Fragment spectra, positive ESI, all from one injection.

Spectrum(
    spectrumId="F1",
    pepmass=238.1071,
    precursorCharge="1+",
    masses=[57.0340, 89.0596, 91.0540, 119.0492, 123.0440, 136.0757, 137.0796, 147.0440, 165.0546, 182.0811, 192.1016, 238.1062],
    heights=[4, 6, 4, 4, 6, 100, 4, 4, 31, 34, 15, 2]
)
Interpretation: C12H15NO4, [M+H]+, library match (level 2). SMILES CCC(=O)NC(Cc1ccc(O)cc1)C(=O)O. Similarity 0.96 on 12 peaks. Eluted at 104 s.
Fragment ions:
57.0340 = C3H5O+
89.0596 = C4H9O2+
91.0540 = C7H7+ benzyl/tropylium
119.0492 = C8H7O+
123.0440 = C7H7O2+
136.0757 = C8H10NO+ tyrosine immonium
147.0440 = C9H7O2+
165.0546 = C9H9O3+
182.0811 = C9H12NO3+
192.1016 = C11H14NO2+
238.1062 = precursor

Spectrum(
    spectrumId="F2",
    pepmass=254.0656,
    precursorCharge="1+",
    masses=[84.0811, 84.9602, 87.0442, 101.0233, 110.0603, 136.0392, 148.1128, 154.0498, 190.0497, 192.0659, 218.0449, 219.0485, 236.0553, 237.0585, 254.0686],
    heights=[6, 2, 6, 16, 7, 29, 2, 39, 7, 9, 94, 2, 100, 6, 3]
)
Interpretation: Likely formula C11H11NO6 ([M+H]+, ion C11H12NO6+). Eluted at 114 s.
Fragment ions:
87.0442 = C4H7O2+
101.0233 = C4H5O3+
110.0603 = C6H8NO+
136.0392 = C7H6NO2+
154.0498 = C7H8NO3+
190.0497 = C10H8NO3+
192.0659 = C10H10NO3+
218.0449 = C11H8NO4+
236.0553 = C11H10NO5+
254.0686 = precursor
Possible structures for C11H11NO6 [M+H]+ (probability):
5-(3-carboxypropanoylamino)-2-hydroxybenzoic acid, O=C(O)CCC(=O)Nc1ccc(O)c(C(=O)O)c1, p=0.49
4-(3-carboxypropanoylamino)-2-hydroxybenzoic acid, O=C(O)CCC(=O)Nc1ccc(C(=O)O)c(O)c1, p=0.12
other, p=0.39

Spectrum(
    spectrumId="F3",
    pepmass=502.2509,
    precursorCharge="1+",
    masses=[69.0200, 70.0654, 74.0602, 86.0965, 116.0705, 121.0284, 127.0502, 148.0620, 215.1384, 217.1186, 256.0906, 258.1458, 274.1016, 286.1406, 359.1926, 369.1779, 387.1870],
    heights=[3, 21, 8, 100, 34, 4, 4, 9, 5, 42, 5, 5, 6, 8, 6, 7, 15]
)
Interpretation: Likely formula C21H35N5O9 ([M+H]+, ion C21H36N5O9+). Eluted at 121 s.
Fragment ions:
70.0654 = C4H8N+
74.0602 = C3H8NO+
86.0965 = C5H12N+
116.0705 = C5H10NO2+
127.0502 = C5H7N2O2+
148.0620 = C6H6N5+
215.1384 = C10H19N2O3+
217.1186 = C9H17N2O4+
258.1458 = C11H20N3O4+
286.1406 = C12H20N3O5+
359.1926 = C15H27N4O6+
369.1779 = C16H25N4O6+
387.1870 = C16H27N4O7+

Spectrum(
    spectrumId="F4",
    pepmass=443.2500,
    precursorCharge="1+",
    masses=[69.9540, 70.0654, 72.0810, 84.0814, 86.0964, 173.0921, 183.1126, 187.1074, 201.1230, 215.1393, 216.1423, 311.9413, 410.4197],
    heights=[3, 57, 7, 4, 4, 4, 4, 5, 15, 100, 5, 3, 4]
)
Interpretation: Likely formula C20H34N4O7 ([M+H]+, ion C20H35N4O7+). Class: Polypeptides. Eluted at 121 s.
Fragment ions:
70.0654 = C4H8N+
72.0810 = C4H10N+
86.0964 = C5H12N+
173.0921 = C7H13N2O3+
187.1074 = C8H15N2O3+
201.1230 = C9H17N2O3+
215.1393 = C10H19N2O3+

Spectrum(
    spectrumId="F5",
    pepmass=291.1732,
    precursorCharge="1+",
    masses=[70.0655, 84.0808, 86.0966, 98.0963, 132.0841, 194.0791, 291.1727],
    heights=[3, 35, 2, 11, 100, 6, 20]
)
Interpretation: Likely formula C13H26N2O3S ([M+H]+, ion C13H27N2O3S+). Eluted at 125 s.
Fragment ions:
84.0808 = C5H10N+
98.0963 = C6H12N+
132.0841 = C6H14NS+
291.1727 = precursor

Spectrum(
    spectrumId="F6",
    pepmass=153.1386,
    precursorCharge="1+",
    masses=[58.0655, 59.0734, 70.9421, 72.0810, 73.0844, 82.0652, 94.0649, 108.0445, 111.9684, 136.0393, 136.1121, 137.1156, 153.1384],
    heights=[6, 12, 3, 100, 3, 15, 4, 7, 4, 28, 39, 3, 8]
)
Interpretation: Ion formula C9H17N2+; adduct and structure open. Eluted at 127 s.
Fragment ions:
58.0655 = C3H8N+
72.0810 = C4H10N+
82.0652 = C5H8N+
136.1121 = C9H14N+
153.1384 = precursor

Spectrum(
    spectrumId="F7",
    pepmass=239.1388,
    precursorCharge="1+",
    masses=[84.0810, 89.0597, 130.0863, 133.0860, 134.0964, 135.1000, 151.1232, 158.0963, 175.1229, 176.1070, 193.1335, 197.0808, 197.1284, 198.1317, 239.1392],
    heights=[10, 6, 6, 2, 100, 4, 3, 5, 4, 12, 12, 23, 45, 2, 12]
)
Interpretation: Likely formula C12H18N2O3 ([M+H]+, ion C12H19N2O3+). Eluted at 127 s.
Fragment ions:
84.0810 = C5H10N+
130.0863 = C6H12NO2+
134.0964 = C9H12N+
158.0963 = C11H12N+
176.1070 = C11H14NO+
193.1335 = C11H17N2O+
197.1284 = C10H17N2O2+
239.1392 = precursor
Possible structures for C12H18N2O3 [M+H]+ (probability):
CC(=O)NC(CCCCn1cccc1)C(=O)O (in silico), p=0.13
CC(=O)c1cccn1CCCCC(N)C(=O)O (in silico), p=0.06
other, p=0.81

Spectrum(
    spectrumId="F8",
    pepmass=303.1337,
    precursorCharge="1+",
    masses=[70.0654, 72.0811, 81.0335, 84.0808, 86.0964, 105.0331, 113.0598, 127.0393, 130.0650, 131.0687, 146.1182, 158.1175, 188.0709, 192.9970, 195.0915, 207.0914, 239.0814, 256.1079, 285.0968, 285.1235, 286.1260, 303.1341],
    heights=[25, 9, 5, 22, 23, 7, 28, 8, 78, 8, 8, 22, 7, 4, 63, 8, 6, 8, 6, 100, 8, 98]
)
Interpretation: Likely formula C16H18N2O4 ([M+H]+, ion C16H19N2O4+). Eluted at 129 s.
Fragment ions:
70.0654 = C4H8N+
72.0811 = C4H10N+
81.0335 = C5H5O+
84.0808 = C5H10N+
86.0964 = C5H12N+
105.0331 = C7H5O+
113.0598 = C6H9O2+
127.0393 = C6H7O3+
130.0650 = C9H8N+
188.0709 = C11H10NO2+
195.0915 = C13H11N2+
207.0914 = C14H11N2+
239.0814 = C14H11N2O2+
285.1235 = C16H17N2O3+
303.1341 = precursor

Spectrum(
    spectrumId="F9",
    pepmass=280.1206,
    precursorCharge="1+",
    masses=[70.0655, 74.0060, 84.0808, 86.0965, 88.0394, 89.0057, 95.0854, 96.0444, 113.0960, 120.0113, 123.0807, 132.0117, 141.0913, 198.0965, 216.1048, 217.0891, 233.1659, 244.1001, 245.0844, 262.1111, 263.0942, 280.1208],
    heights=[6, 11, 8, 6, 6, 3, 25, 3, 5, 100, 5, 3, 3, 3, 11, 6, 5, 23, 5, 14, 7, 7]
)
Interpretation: Likely formula C11H21NO5S ([M+H]+, ion C11H22NO5S+). Eluted at 130 s.
Fragment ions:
70.0655 = C4H8N+
74.0060 = C2H4NS+
84.0808 = C5H10N+
86.0965 = C5H12N+
88.0394 = C3H6NO2+
95.0854 = C7H11+
113.0960 = C7H13O+
120.0113 = C3H6NO2S+
123.0807 = C8H11O+
216.1048 = C10H18NO2S+
217.0891 = C10H17O3S+
244.1001 = C11H18NO3S+
245.0844 = C11H17O4S+
262.1111 = C11H20NO4S+
263.0942 = C11H19O5S+
280.1208 = precursor
Possible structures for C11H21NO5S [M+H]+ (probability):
CCCCCC(O)C(SCC(N)C(=O)O)C(=O)O (in silico), p=0.15
other, p=0.85

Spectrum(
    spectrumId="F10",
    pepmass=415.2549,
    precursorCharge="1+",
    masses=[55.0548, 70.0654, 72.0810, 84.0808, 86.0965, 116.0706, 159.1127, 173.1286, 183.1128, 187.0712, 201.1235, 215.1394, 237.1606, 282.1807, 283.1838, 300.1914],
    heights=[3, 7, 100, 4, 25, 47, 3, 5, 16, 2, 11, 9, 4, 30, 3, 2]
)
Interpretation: Likely formula C19H34N4O6 ([M+H]+, ion C19H35N4O6+). Class: Polypeptides. Eluted at 131 s.
Fragment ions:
70.0654 = C4H8N+
72.0810 = C4H10N+
86.0965 = C5H12N+
116.0706 = C5H10NO2+
173.1286 = C8H17N2O2+
183.1128 = C9H15N2O2+
201.1235 = C9H17N2O3+
215.1394 = C10H19N2O3+
282.1807 = C14H24N3O3+
Possible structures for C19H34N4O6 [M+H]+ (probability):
CCC(C)C(N)C(=O)NC(CO)C(=O)NC(C(=O)N1CCCC1C(=O)O)C(C)C (in silico), p=0.16
other, p=0.84

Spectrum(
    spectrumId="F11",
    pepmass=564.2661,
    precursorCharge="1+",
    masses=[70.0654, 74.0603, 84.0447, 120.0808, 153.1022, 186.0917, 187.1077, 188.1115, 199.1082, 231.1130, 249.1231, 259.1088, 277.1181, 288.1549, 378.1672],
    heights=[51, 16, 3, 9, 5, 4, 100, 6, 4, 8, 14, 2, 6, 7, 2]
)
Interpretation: Ion formula C26H38N5O9+; adduct and structure open. Class: Polypeptides. Eluted at 132 s.
Fragment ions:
70.0654 = C4H8N+
74.0603 = C3H8NO+
120.0808 = C8H10N+
153.1022 = C8H13N2O+
187.1077 = C8H15N2O3+
199.1082 = C9H15N2O3+
231.1130 = C13H15N2O2+
249.1231 = C13H17N2O3+
277.1181 = C14H17N2O4+
288.1549 = C12H22N3O5+

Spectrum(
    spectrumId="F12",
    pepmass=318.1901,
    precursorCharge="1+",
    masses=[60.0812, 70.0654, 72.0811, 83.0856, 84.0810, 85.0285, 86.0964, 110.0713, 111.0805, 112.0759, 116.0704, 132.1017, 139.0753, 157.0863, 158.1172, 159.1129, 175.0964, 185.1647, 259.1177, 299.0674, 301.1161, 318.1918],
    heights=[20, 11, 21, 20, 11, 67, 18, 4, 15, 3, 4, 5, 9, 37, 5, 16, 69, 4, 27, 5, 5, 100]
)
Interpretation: Fragments are those of a acylcarnitine. Mass fits CAR 8:1;O2, C15H27NO6, as [M+H]+. Only the carbons, unsaturation and extra oxygens of the chain are known. Eluted at 134 s.
Fragment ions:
60.0812 = C3H10N+
70.0654 = C4H8N+
72.0811 = C4H10N+
83.0856 = C6H11+
84.0810 = C5H10N+
85.0285 = C4H5O2+
86.0964 = C5H12N+
111.0805 = C7H11O+
112.0759 = C6H10NO+
116.0704 = C5H10NO2+
132.1017 = C6H14NO2+
139.0753 = C8H11O2+
157.0863 = C8H13O3+
158.1172 = C8H16NO2+
175.0964 = C8H15O4+
259.1177 = C12H19O6+
318.1918 = precursor

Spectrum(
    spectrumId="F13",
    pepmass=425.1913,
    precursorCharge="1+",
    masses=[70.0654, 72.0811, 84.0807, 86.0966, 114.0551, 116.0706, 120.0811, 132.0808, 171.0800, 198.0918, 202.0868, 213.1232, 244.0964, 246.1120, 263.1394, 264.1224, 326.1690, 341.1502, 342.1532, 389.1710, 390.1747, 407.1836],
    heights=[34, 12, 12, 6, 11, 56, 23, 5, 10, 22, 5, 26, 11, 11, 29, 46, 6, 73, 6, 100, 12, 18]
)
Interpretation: Likely formula C20H28N2O8 ([M+H]+, ion C20H29N2O8+). Class: Carboxylic acids and derivatives. Eluted at 135 s.
Fragment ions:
70.0654 = C4H8N+
72.0811 = C4H10N+
84.0807 = C5H10N+
86.0966 = C5H12N+
114.0551 = C5H8NO2+
116.0706 = C5H10NO2+
120.0811 = C8H10N+
132.0808 = C9H10N+
171.0800 = C12H11O+
198.0918 = C13H12NO+
202.0868 = C12H12NO2+
213.1232 = C10H17N2O3+
244.0964 = C14H14NO3+
246.1120 = C14H16NO3+
263.1394 = C14H19N2O3+
264.1224 = C14H18NO4+
341.1502 = C19H21N2O4+
389.1710 = C20H25N2O6+
Possible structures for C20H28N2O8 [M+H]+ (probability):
O=C(CNC(Cc1ccccc1)C(=O)N1CCCC1C(=O)O)C(O)C(O)C(O)CO (in silico), p=0.13
O=C(O)C1CCCN1C(=O)C(Cc1ccccc1)NCC1(O)OC(CO)C(O)C1O (in silico), p=0.04
other, p=0.83

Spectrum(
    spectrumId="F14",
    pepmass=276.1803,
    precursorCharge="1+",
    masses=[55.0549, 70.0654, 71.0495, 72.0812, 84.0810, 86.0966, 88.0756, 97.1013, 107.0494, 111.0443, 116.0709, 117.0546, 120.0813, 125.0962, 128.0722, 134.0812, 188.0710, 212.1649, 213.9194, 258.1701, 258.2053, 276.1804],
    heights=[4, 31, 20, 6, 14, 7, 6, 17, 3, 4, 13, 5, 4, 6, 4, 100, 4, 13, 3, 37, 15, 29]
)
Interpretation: Likely formula C13H25NO5 ([M+H]+, ion C13H26NO5+). Eluted at 138 s.
Fragment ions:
70.0654 = C4H8N+
71.0495 = C4H7O+
72.0812 = C4H10N+
84.0810 = C5H10N+
86.0966 = C5H12N+
88.0756 = C4H10NO+
97.1013 = C7H13+
116.0709 = C5H10NO2+
117.0546 = C5H9O3+
120.0813 = C8H10N+
125.0962 = C8H13O+
134.0812 = C5H12NO3+
212.1649 = C12H22NO2+
258.1701 = C13H24NO4+
276.1804 = precursor

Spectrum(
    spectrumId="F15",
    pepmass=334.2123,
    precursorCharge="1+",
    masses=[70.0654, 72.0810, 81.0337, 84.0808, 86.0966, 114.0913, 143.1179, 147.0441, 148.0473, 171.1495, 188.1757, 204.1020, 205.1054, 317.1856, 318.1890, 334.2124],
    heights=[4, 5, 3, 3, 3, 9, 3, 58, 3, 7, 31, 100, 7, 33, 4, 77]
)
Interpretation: Ion formula C18H28N3O3+; adduct and structure open. Eluted at 139 s.
Fragment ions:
72.0810 = C4H10N+
114.0913 = C6H12NO+
147.0441 = C9H7O2+
171.1495 = C9H19N2O+
188.1757 = C9H22N3O+
204.1020 = C12H14NO2+
317.1856 = C18H25N2O3+
334.2124 = precursor

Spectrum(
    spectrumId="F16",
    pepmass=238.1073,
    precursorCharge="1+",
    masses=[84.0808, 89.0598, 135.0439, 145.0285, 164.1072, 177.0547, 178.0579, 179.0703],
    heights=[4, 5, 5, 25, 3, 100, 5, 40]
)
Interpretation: Ion formula C12H16NO4+; adduct and structure open. Eluted at 139 s.
Fragment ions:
89.0598 = C4H9O2+
135.0439 = C8H7O2+
145.0285 = C9H5O2+
177.0547 = C10H9O3+
179.0703 = C10H11O3+

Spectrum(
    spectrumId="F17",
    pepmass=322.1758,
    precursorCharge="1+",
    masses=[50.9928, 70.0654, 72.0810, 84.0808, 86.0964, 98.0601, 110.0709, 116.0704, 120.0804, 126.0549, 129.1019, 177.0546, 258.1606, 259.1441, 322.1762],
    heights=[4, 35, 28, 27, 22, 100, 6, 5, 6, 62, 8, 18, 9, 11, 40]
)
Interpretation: Likely formula C16H23N3O4 ([M+H]+, ion C16H24N3O4+). Eluted at 139 s.
Fragment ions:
70.0654 = C4H8N+
72.0810 = C4H10N+
84.0808 = C5H10N+
86.0964 = C5H12N+
98.0601 = C5H8NO+
110.0709 = C5H8N3+
116.0704 = C5H10NO2+
120.0804 = C8H10N+
126.0549 = C6H8NO2+
129.1019 = C6H13N2O+
177.0546 = C10H9O3+
258.1606 = C15H20N3O+
259.1441 = C15H19N2O2+
322.1762 = precursor
Possible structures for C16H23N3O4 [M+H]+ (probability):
O=CC1CCCN1C(=O)C1CCCN1C(=O)C1CCCN1C=O (in silico), p=0.14
other, p=0.86

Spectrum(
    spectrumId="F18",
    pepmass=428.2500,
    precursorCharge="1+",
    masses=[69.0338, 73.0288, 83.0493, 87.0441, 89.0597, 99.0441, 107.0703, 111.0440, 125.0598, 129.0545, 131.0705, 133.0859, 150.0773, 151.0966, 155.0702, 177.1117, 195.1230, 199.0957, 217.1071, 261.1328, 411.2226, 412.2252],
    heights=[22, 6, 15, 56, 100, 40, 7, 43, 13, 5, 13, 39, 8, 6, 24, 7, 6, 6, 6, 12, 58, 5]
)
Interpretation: Likely formula C18H34O10 ([M+NH4]+, ion C18H38NO10+). Eluted at 143 s.
Fragment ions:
69.0338 = C4H5O+
73.0288 = C3H5O2+
83.0493 = C5H7O+
87.0441 = C4H7O2+
89.0597 = C4H9O2+
99.0441 = C5H7O2+
107.0703 = C4H11O3+
111.0440 = C6H7O2+
125.0598 = C7H9O2+
129.0545 = C6H9O3+
131.0705 = C6H11O3+
133.0859 = C6H13O3+
151.0966 = C6H15O4+
155.0702 = C8H11O3+
177.1117 = C8H17O4+
195.1230 = C8H19O5+
199.0957 = C10H15O4+
217.1071 = C10H17O5+
411.2226 = C18H35O10+

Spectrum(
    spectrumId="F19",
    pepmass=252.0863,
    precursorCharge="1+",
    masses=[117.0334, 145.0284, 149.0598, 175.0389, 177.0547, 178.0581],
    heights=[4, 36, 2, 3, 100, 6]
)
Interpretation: Ion formula C12H14NO5+; adduct and structure open. Eluted at 143 s.
Fragment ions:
145.0284 = C9H5O2+
177.0547 = C10H9O3+

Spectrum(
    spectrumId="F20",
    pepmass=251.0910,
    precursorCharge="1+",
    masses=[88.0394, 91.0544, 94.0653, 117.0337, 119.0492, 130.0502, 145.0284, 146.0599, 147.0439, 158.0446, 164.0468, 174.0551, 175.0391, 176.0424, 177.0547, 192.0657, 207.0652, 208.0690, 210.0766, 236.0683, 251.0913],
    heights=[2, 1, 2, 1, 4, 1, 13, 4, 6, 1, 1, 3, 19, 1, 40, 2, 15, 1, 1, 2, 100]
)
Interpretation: Ion formula C13H15O5+; adduct and structure open. Eluted at 144 s.
Fragment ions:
119.0492 = C8H7O+
145.0284 = C9H5O2+
147.0439 = C9H7O2+
175.0391 = C10H7O3+
177.0547 = C10H9O3+
207.0652 = C11H11O4+
251.0913 = precursor
Possible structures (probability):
ethenyl (E)-3-(4-hydroxy-3,5-dimethoxyphenyl)prop-2-enoate, C=COC(=O)C=Cc1cc(OC)c(O)c(OC)c1 as [M+H]+, p=0.10
1-feruloyl-glycerol, COc1cc(C=CC(=O)OCC(O)CO)ccc1O as [M+H-H2O]+, p=0.07
other, p=0.83

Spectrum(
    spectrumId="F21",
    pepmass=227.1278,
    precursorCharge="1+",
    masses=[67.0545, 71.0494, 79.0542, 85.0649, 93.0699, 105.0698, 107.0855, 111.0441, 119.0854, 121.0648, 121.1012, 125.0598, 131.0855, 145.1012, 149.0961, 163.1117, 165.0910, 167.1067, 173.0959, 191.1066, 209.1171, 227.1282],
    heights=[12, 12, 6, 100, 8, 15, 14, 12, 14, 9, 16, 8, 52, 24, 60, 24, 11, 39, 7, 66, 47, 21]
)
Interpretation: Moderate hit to 12-hydroxyjasmonic acid, C(C(=O)O)C1CCC(=O)C1CC=CCCO; C12H18O4 as [M+H]+. The formula is firmer than the structure. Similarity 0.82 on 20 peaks. Eluted at 149 s.
Fragment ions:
67.0545 = C5H7+
71.0494 = C4H7O+
79.0542 = C6H7+
85.0649 = C5H9O+
93.0699 = C7H9+
105.0698 = C8H9+
111.0441 = C6H7O2+
119.0854 = C9H11+
125.0598 = C7H9O2+
131.0855 = C10H11+
145.1012 = C11H13+
149.0961 = C10H13O+
163.1117 = C11H15O+
165.0910 = C10H13O2+
167.1067 = C10H15O2+
173.0959 = C12H13O+
191.1066 = C12H15O2+
209.1171 = C12H17O3+
227.1282 = precursor

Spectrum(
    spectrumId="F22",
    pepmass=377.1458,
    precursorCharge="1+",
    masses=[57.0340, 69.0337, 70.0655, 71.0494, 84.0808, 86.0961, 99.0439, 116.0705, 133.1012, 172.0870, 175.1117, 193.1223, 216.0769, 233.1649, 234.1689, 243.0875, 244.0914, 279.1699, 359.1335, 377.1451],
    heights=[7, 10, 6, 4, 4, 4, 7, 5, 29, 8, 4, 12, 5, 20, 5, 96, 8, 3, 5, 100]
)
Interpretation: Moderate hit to Riboflavin, c12cc(C)c(C)cc1n(CC(O)C(O)C(O)CO)c1nc(=O)[nH]c(=O)c-1n2; C17H20N4O6 as [M+H]+. The formula is firmer than the structure. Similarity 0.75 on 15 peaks. Eluted at 149 s.
Fragment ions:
57.0340 = C3H5O+
69.0337 = C4H5O+
71.0494 = C4H7O+
99.0439 = C5H7O2+
172.0870 = C10H10N3+
216.0769 = C11H10N3O2+
243.0875 = C12H11N4O2+
359.1335 = C17H19N4O5+
377.1451 = precursor

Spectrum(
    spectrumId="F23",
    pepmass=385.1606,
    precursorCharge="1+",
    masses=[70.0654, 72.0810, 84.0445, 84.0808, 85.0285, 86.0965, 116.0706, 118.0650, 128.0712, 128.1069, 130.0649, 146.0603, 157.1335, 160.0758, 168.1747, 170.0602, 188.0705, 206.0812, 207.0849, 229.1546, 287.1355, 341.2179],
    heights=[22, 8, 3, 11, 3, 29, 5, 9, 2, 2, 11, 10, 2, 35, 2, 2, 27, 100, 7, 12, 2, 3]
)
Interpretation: Likely formula C17H21NO8 ([M+NH4]+, ion C17H25N2O8+). Class: Indoles and derivatives. Eluted at 150 s.
Fragment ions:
70.0654 = C4H8N+
72.0810 = C4H10N+
84.0808 = C5H10N+
86.0965 = C5H12N+
116.0706 = C5H10NO2+
118.0650 = C8H8N+
130.0649 = C9H8N+
146.0603 = C9H8NO+
160.0758 = C10H10NO+
188.0705 = C11H10NO2+
206.0812 = C11H12NO3+
229.1546 = C11H21N2O3+
Possible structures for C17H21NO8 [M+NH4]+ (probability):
O=C(O)C(Cc1c[nH]c2ccccc12)OC1OC(CO)C(O)C(O)C1O (in silico), p=0.12
other, p=0.88

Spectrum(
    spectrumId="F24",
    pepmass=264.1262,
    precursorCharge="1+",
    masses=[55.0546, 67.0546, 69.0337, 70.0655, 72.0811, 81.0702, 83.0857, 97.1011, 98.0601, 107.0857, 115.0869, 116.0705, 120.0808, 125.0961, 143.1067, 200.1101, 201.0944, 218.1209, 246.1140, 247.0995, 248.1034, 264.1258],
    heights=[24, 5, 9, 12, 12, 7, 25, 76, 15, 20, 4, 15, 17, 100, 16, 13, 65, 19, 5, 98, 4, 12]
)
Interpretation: Likely formula C11H21NO4S ([M+H]+, ion C11H22NO4S+). Class: Carboxylic acids and derivatives. Eluted at 150 s.
Fragment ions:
55.0546 = C4H7+
67.0546 = C5H7+
69.0337 = C4H5O+
70.0655 = C4H8N+
72.0811 = C4H10N+
81.0702 = C6H9+
83.0857 = C6H11+
97.1011 = C7H13+
98.0601 = C5H8NO+
107.0857 = C8H11+
116.0705 = C5H10NO2+
120.0808 = C8H10N+
125.0961 = C8H13O+
143.1067 = C8H15O2+
200.1101 = C10H18NOS+
201.0944 = C10H17O2S+
218.1209 = C10H20NO2S+
247.0995 = C11H19O4S+
264.1258 = precursor
Possible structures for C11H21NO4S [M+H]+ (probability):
8-(2-amino-2-carboxyethyl)sulfanyloctanoic acid, NC(CSCCCCCCCC(=O)O)C(=O)O, p=0.28
CCCCCC(CC(=O)O)SCC(N)C(=O)O (in silico), p=0.05
other, p=0.67

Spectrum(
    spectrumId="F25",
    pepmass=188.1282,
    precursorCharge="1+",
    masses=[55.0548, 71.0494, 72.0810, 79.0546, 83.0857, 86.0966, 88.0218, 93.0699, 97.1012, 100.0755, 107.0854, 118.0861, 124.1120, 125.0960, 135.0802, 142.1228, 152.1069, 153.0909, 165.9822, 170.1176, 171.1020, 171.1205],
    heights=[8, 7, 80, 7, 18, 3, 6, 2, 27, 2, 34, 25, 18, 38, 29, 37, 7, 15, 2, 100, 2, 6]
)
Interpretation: Likely formula C9H17NO3 ([M+H]+, ion C9H18NO3+). Eluted at 150 s.
Fragment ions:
55.0548 = C4H7+
71.0494 = C4H7O+
72.0810 = C4H10N+
79.0546 = C6H7+
83.0857 = C6H11+
97.1012 = C7H13+
107.0854 = C8H11+
118.0861 = C5H12NO2+
124.1120 = C8H14N+
125.0960 = C8H13O+
135.0802 = C9H11O+
142.1228 = C8H16NO+
152.1069 = C9H14NO+
153.0909 = C9H13O2+
170.1176 = C9H16NO2+
Possible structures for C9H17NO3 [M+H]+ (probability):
9-amino-9-oxononanoic acid, NC(=O)CCCCCCCC(=O)O, p=0.52
8-amino-7-oxononanoic acid, CC(N)C(=O)CCCCCC(=O)O, p=0.07
8-amino-2-methyl-8-oxooctanoic acid, CC(CCCCCC(N)=O)C(=O)O, p=0.05
other, p=0.36

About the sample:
Sample origin: Homo sapiens
MS platform: Q Exactive
Preparation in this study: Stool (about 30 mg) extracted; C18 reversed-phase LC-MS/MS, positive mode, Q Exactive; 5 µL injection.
Sample metadata: method: C18 reversed-phase, positive mode, Q Exactive; clinical group: inflammatory bowel disease; material: feces
Dataset: SEED - Hyperbaric
Accession: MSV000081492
